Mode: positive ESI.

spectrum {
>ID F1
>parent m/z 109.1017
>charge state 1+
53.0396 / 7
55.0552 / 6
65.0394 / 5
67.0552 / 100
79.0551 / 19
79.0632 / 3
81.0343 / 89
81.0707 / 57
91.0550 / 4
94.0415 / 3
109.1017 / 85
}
Ion formula C8H13+; adduct and structure open. Observed at 16.2 min.
Annotated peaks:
109.1017 precursor
81.0707 C6H9+
79.0551 C6H7+
67.0552 C5H7+
65.0394 C5H5+
55.0552 C4H7+
53.0396 C4H5+

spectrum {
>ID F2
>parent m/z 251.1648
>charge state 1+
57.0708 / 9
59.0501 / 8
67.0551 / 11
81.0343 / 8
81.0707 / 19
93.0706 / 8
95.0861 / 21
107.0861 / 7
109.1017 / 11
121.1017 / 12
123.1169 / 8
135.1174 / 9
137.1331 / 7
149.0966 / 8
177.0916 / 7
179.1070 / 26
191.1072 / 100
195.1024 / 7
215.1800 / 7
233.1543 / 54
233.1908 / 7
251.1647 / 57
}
C15H23O3+; most likely C15H22O3 as [M+H]+. No structure assigned. Observed at 16.2 min.
Annotated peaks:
251.1647 precursor
233.1543 C15H21O2+
195.1024 C11H15O3+
191.1072 C12H15O2+
179.1070 C11H15O2+
177.0916 C11H13O2+
149.0966 C10H13O+
137.1331 C10H17+
135.1174 C10H15+
123.1169 C9H15+
121.1017 C9H13+
109.1017 C8H13+
107.0861 C8H11+
95.0861 C7H11+
93.0706 C7H9+
81.0707 C6H9+
81.0343 C5H5O+
67.0551 C5H7+
59.0501 C3H7O+
57.0708 C4H9+

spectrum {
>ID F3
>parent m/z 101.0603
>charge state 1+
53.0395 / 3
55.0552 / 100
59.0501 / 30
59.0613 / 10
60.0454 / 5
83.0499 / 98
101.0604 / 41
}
Ion formula C5H9O2+; adduct and structure open. Observed at 16.2 min.
Annotated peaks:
101.0604 precursor
83.0499 C5H7O+
59.0501 C3H7O+
55.0552 C4H7+

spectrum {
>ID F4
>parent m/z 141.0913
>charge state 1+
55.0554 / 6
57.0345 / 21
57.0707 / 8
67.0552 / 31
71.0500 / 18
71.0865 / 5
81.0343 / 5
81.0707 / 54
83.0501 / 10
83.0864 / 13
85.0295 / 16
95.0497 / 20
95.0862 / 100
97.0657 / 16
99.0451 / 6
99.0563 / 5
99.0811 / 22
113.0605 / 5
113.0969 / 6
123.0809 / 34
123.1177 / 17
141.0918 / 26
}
Ion formula C8H13O2+; adduct and structure open. Observed at 16.2 min.
Annotated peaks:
141.0918 precursor
123.0809 C8H11O+
113.0969 C7H13O+
113.0605 C6H9O2+
99.0811 C6H11O+
99.0451 C5H7O2+
97.0657 C6H9O+
95.0862 C7H11+
95.0497 C6H7O+
85.0295 C4H5O2+
83.0864 C6H11+
83.0501 C5H7O+
81.0707 C6H9+
81.0343 C5H5O+
71.0865 C5H11+
71.0500 C4H7O+
67.0552 C5H7+
57.0707 C4H9+
57.0345 C3H5O+
55.0554 C4H7+

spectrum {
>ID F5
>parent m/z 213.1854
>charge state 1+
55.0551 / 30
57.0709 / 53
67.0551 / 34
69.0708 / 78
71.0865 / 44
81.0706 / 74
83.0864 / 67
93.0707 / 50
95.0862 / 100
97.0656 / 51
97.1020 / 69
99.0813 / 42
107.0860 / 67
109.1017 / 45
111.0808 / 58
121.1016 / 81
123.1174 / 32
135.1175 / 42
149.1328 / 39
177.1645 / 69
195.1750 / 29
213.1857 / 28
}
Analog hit: 16-hydroxypalmitic acid | O=C(O)CCCCCCCCCCCCCCCO | [M+H-H2O]+ | delta -42.0470 | -C3H6. That gives C13H25O2+. Treat the relationship as a lead only. Observed at 16.2 min.
Annotated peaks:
213.1857 precursor
195.1750 C13H23O+
177.1645 C13H21+
149.1328 C11H17+
135.1175 C10H15+
123.1174 C9H15+
111.0808 C7H11O+
109.1017 C8H13+
107.0860 C8H11+
99.0813 C6H11O+
97.1020 C7H13+
97.0656 C6H9O+
95.0862 C7H11+
93.0707 C7H9+
83.0864 C6H11+
81.0706 C6H9+
71.0865 C5H11+
69.0708 C5H9+
67.0551 C5H7+
57.0709 C4H9+
55.0551 C4H7+

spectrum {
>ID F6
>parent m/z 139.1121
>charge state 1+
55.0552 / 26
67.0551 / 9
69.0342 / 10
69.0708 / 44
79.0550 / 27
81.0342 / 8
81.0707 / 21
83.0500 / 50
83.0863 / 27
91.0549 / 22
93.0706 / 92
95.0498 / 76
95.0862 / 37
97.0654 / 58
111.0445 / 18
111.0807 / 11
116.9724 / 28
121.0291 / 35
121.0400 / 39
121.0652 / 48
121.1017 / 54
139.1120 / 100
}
Ion formula C9H15O+; adduct and structure open. Observed at 16.2 min.
Annotated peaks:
139.1120 precursor
121.1017 C9H13+
111.0807 C7H11O+
97.0654 C6H9O+
95.0862 C7H11+
95.0498 C6H7O+
93.0706 C7H9+
91.0549 C7H7+
83.0863 C6H11+
83.0500 C5H7O+
81.0707 C6H9+
81.0342 C5H5O+
79.0550 C6H7+
69.0708 C5H9+
69.0342 C4H5O+
67.0551 C5H7+
55.0552 C4H7+

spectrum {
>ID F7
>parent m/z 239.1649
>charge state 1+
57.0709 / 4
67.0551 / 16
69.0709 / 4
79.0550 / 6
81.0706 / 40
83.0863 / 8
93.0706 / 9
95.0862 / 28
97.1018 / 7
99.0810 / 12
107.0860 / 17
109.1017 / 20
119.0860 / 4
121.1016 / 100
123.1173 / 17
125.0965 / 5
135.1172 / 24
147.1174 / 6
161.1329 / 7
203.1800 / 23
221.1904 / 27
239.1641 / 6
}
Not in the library, but it fragments like FA 12:3 offset by +44.0262 = +C2H4O. That gives C14H22O3 ([M+H]+). Treat the relationship as a lead only. Observed at 16.2 min.
Annotated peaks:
239.1641 precursor
135.1172 C10H15+
125.0965 C8H13O+
121.1016 C9H13+
109.1017 C8H13+
107.0860 C8H11+
99.0810 C6H11O+
95.0862 C7H11+
93.0706 C7H9+
83.0863 C6H11+
81.0706 C6H9+
79.0550 C6H7+
69.0709 C5H9+
67.0551 C5H7+

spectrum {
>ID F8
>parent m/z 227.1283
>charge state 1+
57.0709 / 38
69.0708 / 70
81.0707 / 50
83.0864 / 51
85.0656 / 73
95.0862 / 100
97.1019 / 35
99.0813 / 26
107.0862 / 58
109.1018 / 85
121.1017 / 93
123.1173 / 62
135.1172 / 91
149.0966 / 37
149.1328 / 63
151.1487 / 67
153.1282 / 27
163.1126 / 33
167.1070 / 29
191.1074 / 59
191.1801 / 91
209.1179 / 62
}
C12H19O4+; most likely C12H18O4 as [M+H]+. No structure assigned. Observed at 16.2 min.
Annotated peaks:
209.1179 C12H17O3+
191.1074 C12H15O2+
167.1070 C10H15O2+
163.1126 C11H15O+
153.1282 C10H17O+
149.1328 C11H17+
149.0966 C10H13O+
135.1172 C10H15+
123.1173 C9H15+
121.1017 C9H13+
109.1018 C8H13+
107.0862 C8H11+
99.0813 C6H11O+
97.1019 C7H13+
95.0862 C7H11+
85.0656 C5H9O+
83.0864 C6H11+
81.0707 C6H9+
69.0708 C5H9+
57.0709 C4H9+

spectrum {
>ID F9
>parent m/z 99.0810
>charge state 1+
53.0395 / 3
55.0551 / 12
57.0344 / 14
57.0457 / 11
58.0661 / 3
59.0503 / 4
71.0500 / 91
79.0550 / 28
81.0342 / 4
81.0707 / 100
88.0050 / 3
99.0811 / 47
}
Ion formula C6H11O+; adduct and structure open. Observed at 16.3 min.
Annotated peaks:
99.0811 precursor
81.0707 C6H9+
71.0500 C4H7O+
57.0344 C3H5O+
55.0551 C4H7+

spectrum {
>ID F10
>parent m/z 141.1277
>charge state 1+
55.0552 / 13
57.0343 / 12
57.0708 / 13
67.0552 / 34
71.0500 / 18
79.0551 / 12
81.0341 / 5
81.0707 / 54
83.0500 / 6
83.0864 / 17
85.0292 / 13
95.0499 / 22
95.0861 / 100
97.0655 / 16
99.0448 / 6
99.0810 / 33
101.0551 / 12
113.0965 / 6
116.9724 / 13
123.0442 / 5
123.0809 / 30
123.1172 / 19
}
C9H17O+; most likely C9H16O as [M+H]+. No structure assigned. Observed at 16.3 min.
Annotated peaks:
123.1172 C9H15+
113.0965 C7H13O+
99.0810 C6H11O+
97.0655 C6H9O+
95.0861 C7H11+
83.0864 C6H11+
83.0500 C5H7O+
81.0707 C6H9+
79.0551 C6H7+
71.0500 C4H7O+
67.0552 C5H7+
57.0708 C4H9+
57.0343 C3H5O+
55.0552 C4H7+

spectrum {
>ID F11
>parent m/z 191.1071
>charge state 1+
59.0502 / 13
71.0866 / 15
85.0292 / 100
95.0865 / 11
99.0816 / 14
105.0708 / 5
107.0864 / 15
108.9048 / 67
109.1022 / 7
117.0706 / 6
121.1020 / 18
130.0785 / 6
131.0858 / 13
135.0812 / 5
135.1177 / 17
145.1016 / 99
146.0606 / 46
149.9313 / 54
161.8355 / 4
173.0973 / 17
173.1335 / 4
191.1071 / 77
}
Ion formula C12H15O2+; adduct and structure open. Observed at 16.3 min.
Annotated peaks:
191.1071 precursor
173.0973 C12H13O+
145.1016 C11H13+
135.1177 C10H15+
135.0812 C9H11O+
131.0858 C10H11+
121.1020 C9H13+
117.0706 C9H9+
109.1022 C8H13+
107.0864 C8H11+
105.0708 C8H9+
99.0816 C6H11O+
95.0865 C7H11+
85.0292 C4H5O2+
71.0866 C5H11+
59.0502 C3H7O+

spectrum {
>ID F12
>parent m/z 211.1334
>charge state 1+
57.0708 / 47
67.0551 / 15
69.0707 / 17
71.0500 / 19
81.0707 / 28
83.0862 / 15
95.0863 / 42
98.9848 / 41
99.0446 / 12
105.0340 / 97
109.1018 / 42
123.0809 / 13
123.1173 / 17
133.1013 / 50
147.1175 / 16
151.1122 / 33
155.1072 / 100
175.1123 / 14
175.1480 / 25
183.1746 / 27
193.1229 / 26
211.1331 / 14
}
C12H19O3+; most likely C12H18O3 as [M+H]+. No structure assigned. Observed at 16.3 min.
Annotated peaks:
211.1331 precursor
193.1229 C12H17O2+
175.1123 C12H15O+
155.1072 C9H15O2+
151.1122 C10H15O+
147.1175 C11H15+
133.1013 C10H13+
123.1173 C9H15+
123.0809 C8H11O+
109.1018 C8H13+
105.0340 C7H5O+
99.0446 C5H7O2+
95.0863 C7H11+
83.0862 C6H11+
81.0707 C6H9+
71.0500 C4H7O+
69.0707 C5H9+
67.0551 C5H7+
57.0708 C4H9+

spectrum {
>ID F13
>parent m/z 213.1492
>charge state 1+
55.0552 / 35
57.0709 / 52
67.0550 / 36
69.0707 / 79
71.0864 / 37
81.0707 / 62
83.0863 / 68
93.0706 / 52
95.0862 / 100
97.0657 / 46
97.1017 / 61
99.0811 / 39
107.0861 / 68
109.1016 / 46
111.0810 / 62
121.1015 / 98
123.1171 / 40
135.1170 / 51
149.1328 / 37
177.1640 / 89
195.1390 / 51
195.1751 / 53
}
Ion formula C12H21O3+; adduct and structure open. Observed at 16.3 min.
Annotated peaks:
195.1390 C12H19O2+
149.1328 C11H17+
135.1170 C10H15+
123.1171 C9H15+
121.1015 C9H13+
111.0810 C7H11O+
109.1016 C8H13+
107.0861 C8H11+
99.0811 C6H11O+
97.1017 C7H13+
97.0657 C6H9O+
95.0862 C7H11+
93.0706 C7H9+
83.0863 C6H11+
81.0707 C6H9+
71.0864 C5H11+
69.0707 C5H9+
67.0550 C5H7+
57.0709 C4H9+
55.0552 C4H7+

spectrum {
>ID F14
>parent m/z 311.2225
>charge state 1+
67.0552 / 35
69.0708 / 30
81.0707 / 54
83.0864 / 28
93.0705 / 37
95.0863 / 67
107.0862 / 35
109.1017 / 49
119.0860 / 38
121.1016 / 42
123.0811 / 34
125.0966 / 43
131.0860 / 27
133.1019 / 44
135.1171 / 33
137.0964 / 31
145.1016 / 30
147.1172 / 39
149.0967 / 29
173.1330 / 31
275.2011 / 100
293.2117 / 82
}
Ion formula C18H31O4+; adduct and structure open. Observed at 16.3 min.
Annotated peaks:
293.2117 C18H29O3+
275.2011 C18H27O2+
149.0967 C10H13O+
147.1172 C11H15+
145.1016 C11H13+
137.0964 C9H13O+
135.1171 C10H15+
133.1019 C10H13+
131.0860 C10H11+
125.0966 C8H13O+
123.0811 C8H11O+
121.1016 C9H13+
119.0860 C9H11+
109.1017 C8H13+
107.0862 C8H11+
95.0863 C7H11+
93.0705 C7H9+
83.0864 C6H11+
81.0707 C6H9+
69.0708 C5H9+
67.0552 C5H7+

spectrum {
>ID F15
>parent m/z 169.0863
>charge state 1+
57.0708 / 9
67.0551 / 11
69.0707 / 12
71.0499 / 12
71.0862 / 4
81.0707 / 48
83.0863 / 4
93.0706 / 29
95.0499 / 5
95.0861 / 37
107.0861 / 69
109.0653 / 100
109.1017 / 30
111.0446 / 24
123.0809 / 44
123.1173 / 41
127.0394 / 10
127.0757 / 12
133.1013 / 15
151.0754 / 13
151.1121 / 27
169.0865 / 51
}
Ion formula C9H13O3+; adduct and structure open. Observed at 16.3 min.
Annotated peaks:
169.0865 precursor
151.0754 C9H11O2+
127.0757 C7H11O2+
127.0394 C6H7O3+
123.0809 C8H11O+
111.0446 C6H7O2+
109.0653 C7H9O+
107.0861 C8H11+
95.0861 C7H11+
95.0499 C6H7O+
93.0706 C7H9+
83.0863 C6H11+
81.0707 C6H9+
71.0862 C5H11+
71.0499 C4H7O+
69.0707 C5H9+
67.0551 C5H7+
57.0708 C4H9+

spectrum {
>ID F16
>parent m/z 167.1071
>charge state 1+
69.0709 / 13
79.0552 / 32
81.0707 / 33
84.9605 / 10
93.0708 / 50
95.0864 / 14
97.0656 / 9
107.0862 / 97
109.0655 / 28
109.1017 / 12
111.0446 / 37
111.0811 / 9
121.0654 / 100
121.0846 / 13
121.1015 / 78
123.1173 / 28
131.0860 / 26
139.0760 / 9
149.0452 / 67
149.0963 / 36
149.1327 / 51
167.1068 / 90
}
Ion formula C10H15O2+; adduct and structure open. Observed at 16.3 min.
Annotated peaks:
167.1068 precursor
149.0963 C10H13O+
139.0760 C8H11O2+
131.0860 C10H11+
123.1173 C9H15+
121.1015 C9H13+
121.0654 C8H9O+
111.0811 C7H11O+
111.0446 C6H7O2+
109.1017 C8H13+
109.0655 C7H9O+
107.0862 C8H11+
97.0656 C6H9O+
95.0864 C7H11+
93.0708 C7H9+
81.0707 C6H9+
79.0552 C6H7+
69.0709 C5H9+

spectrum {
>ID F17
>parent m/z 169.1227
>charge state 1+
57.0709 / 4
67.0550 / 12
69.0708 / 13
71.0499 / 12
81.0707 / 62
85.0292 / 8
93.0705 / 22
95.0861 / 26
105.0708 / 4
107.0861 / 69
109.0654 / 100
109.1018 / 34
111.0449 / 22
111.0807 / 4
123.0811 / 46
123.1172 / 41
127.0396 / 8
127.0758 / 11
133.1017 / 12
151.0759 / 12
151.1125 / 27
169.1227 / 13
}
Ion formula C10H17O2+; adduct and structure open. Observed at 16.3 min.
Annotated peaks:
169.1227 precursor
151.1125 C10H15O+
133.1017 C10H13+
127.0758 C7H11O2+
123.1172 C9H15+
123.0811 C8H11O+
111.0449 C6H7O2+
109.1018 C8H13+
109.0654 C7H9O+
107.0861 C8H11+
105.0708 C8H9+
95.0861 C7H11+
93.0705 C7H9+
85.0292 C4H5O2+
81.0707 C6H9+
71.0499 C4H7O+
69.0708 C5H9+
67.0550 C5H7+
57.0709 C4H9+

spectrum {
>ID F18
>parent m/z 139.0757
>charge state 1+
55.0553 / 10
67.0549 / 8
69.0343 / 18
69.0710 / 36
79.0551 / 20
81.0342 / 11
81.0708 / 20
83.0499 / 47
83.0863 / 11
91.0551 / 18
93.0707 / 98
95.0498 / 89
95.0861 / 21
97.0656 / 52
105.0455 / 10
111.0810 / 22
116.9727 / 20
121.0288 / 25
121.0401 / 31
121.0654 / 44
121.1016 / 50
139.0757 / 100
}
Ion formula C8H11O2+; adduct and structure open. Observed at 16.3 min.
Annotated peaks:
139.0757 precursor
121.0654 C8H9O+
111.0810 C7H11O+
97.0656 C6H9O+
95.0861 C7H11+
95.0498 C6H7O+
93.0707 C7H9+
91.0551 C7H7+
83.0863 C6H11+
83.0499 C5H7O+
81.0708 C6H9+
81.0342 C5H5O+
79.0551 C6H7+
69.0710 C5H9+
69.0343 C4H5O+
67.0549 C5H7+
55.0553 C4H7+

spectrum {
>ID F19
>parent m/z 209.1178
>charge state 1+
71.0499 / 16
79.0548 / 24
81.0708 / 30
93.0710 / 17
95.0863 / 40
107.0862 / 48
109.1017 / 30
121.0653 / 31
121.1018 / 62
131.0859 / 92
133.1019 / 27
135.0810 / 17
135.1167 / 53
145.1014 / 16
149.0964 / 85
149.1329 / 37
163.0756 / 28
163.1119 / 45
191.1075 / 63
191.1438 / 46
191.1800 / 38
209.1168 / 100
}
Ion formula C12H17O3+; adduct and structure open. Observed at 16.3 min.
Annotated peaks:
209.1168 precursor
191.1075 C12H15O2+
163.1119 C11H15O+
163.0756 C10H11O2+
149.0964 C10H13O+
145.1014 C11H13+
135.1167 C10H15+
135.0810 C9H11O+
133.1019 C10H13+
131.0859 C10H11+
121.1018 C9H13+
121.0653 C8H9O+
109.1017 C8H13+
107.0862 C8H11+
95.0863 C7H11+
93.0710 C7H9+
81.0708 C6H9+
79.0548 C6H7+
71.0499 C4H7O+

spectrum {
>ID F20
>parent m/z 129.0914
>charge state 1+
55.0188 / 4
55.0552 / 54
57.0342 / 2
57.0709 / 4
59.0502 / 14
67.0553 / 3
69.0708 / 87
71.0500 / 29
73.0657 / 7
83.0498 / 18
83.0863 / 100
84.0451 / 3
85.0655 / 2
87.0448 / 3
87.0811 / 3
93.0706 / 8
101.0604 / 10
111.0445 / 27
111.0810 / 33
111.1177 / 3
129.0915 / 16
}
C7H13O2+; most likely C7H12O2 as [M+H]+. No structure assigned. Observed at 16.3 min.
Annotated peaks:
129.0915 precursor
111.0810 C7H11O+
101.0604 C5H9O2+
93.0706 C7H9+
83.0863 C6H11+
83.0498 C5H7O+
73.0657 C4H9O+
71.0500 C4H7O+
69.0708 C5H9+
59.0502 C3H7O+
57.0709 C4H9+
55.0552 C4H7+

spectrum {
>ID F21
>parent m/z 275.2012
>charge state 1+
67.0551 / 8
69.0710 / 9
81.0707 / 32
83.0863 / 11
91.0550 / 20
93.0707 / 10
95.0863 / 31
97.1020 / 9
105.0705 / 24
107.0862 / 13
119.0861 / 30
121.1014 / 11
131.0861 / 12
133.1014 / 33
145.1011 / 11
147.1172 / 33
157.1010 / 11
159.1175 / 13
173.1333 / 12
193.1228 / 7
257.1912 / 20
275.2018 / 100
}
Ion formula C18H27O2+; adduct and structure open. Class: Fatty Acyls. Observed at 16.3 min.
Annotated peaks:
275.2018 precursor
257.1912 C18H25O+
193.1228 C12H17O2+
173.1333 C13H17+
159.1175 C12H15+
157.1010 C12H13+
147.1172 C11H15+
145.1011 C11H13+
133.1014 C10H13+
131.0861 C10H11+
121.1014 C9H13+
119.0861 C9H11+
107.0862 C8H11+
105.0705 C8H9+
97.1020 C7H13+
95.0863 C7H11+
93.0707 C7H9+
91.0550 C7H7+
83.0863 C6H11+
81.0707 C6H9+
69.0710 C5H9+
67.0551 C5H7+

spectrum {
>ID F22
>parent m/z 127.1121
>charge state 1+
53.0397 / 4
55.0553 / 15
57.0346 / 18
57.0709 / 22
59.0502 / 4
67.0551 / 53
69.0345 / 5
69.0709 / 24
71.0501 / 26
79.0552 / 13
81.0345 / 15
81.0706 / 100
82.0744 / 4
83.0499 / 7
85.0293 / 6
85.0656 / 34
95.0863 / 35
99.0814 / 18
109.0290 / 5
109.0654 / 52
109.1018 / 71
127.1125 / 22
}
Ion formula C8H15O+; adduct and structure open. Observed at 16.3 min.
Annotated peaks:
127.1125 precursor
109.1018 C8H13+
99.0814 C6H11O+
95.0863 C7H11+
85.0656 C5H9O+
83.0499 C5H7O+
81.0706 C6H9+
79.0552 C6H7+
71.0501 C4H7O+
69.0709 C5H9+
69.0345 C4H5O+
67.0551 C5H7+
57.0709 C4H9+
57.0346 C3H5O+
55.0553 C4H7+

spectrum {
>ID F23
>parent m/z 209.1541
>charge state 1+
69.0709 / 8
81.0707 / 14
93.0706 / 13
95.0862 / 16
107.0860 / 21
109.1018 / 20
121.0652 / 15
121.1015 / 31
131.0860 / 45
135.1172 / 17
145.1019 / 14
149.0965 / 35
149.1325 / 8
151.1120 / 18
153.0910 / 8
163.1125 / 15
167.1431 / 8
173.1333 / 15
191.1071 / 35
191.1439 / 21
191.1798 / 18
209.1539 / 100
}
Ion formula C13H21O2+; adduct and structure open. Observed at 16.3 min.
Annotated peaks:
209.1539 precursor
191.1439 C13H19O+
173.1333 C13H17+
167.1431 C11H19O+
163.1125 C11H15O+
153.0910 C9H13O2+
151.1120 C10H15O+
149.1325 C11H17+
149.0965 C10H13O+
145.1019 C11H13+
135.1172 C10H15+
131.0860 C10H11+
121.1015 C9H13+
121.0652 C8H9O+
109.1018 C8H13+
107.0860 C8H11+
95.0862 C7H11+
93.0706 C7H9+
81.0707 C6H9+
69.0709 C5H9+

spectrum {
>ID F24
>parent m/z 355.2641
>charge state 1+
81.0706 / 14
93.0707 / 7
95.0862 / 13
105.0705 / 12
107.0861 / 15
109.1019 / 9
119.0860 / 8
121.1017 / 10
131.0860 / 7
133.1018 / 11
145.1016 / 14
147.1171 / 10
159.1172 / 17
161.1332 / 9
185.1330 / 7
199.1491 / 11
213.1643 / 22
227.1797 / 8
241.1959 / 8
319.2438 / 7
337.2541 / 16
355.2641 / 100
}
Ion formula C24H35O2+; adduct and structure open. Observed at 16.4 min.
Annotated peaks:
355.2641 precursor
337.2541 C24H33O+
319.2438 C24H31+
241.1959 C18H25+
227.1797 C17H23+
213.1643 C16H21+
199.1491 C15H19+
185.1330 C14H17+
161.1332 C12H17+
159.1172 C12H15+
147.1171 C11H15+
145.1016 C11H13+
133.1018 C10H13+
131.0860 C10H11+
121.1017 C9H13+
119.0860 C9H11+
109.1019 C8H13+
107.0861 C8H11+
105.0705 C8H9+
95.0862 C7H11+
93.0707 C7H9+
81.0706 C6H9+

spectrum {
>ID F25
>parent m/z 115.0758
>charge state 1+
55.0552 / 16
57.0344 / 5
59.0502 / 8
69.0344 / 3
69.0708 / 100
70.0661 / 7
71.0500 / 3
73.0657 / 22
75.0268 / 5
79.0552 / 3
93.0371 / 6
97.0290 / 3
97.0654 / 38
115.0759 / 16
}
Ion formula C6H11O2+; adduct and structure open. Class: Lactones. Observed at 16.4 min.
Annotated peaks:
115.0759 precursor
97.0654 C6H9O+
73.0657 C4H9O+
69.0708 C5H9+
59.0502 C3H7O+
57.0344 C3H5O+
55.0552 C4H7+

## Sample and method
Organism or sample type: Mus musculus
MS platform: Q-Exactive
Study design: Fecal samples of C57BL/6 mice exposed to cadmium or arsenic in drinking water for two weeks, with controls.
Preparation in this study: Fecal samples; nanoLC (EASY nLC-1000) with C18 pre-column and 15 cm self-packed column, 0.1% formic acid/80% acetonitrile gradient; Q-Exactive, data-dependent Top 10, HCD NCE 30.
Strain: C57BL/6
Material: feces
Method: nanoLC Q-Exactive positive DDA
Medium: drinking water
Time: 2 weeks exposure
Title: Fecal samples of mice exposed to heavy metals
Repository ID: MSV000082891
